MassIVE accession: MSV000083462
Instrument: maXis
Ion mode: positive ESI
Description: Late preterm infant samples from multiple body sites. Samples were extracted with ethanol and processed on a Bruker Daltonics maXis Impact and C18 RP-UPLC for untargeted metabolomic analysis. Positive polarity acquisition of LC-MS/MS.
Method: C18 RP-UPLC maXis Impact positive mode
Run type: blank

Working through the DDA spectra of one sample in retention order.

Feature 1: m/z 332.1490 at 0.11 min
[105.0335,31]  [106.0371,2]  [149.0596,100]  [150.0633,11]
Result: Diethylene glycol dibenzoate, O=C(OCCOCCOC(=O)c1ccccc1)c1ccccc1; C18H18O5, [M+NH4]+. No standard was run. Likely class: Benzene and substituted derivatives. Estimated probability 0.97.
Candidates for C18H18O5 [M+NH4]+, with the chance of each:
  0.97 Diethylene glycol dibenzoate, O=C(OCCOCCOC(=O)c1ccccc1)c1ccccc1
  0.03 other
Peaks:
  105.0335: C7H5O+ benzoyl
  149.0596: C9H9O2+ (piece *CCOC(=O)c1ccccc1)

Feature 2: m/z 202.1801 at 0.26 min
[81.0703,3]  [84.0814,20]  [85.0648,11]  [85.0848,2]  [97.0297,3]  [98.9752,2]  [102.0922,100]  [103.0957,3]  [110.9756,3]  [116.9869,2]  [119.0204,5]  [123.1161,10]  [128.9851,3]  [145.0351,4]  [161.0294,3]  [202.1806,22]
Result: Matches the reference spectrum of 4-Hydroxy-1-(2-hydroxyethyl)-2,2,6,6-tetramethylpiperidine. Formula C11H23NO2, ion [M+H]+, structure CC1(C)CC(O)CC(C)(C)N1CCO.
Peaks:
  81.0703: C6H9+ (C5H15NO2 lost)
  84.0814: C5H10N+ tetrahydropyridinium (piperidine type)
  85.0648: C5H9O+ (C6H15NO lost)
  102.0922: C5H12NO+ (C6H12O lost)
  123.1161: C9H15+ (C2H9NO2 lost)
  202.1806: C11H24NO2+ precursor

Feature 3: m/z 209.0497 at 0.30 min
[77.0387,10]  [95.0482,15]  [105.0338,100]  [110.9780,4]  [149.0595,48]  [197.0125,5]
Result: Level 4: C8H8N4OS | [M+H]+.
Peaks:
  77.0387: C6H5+ (C2H4N4OS lost)
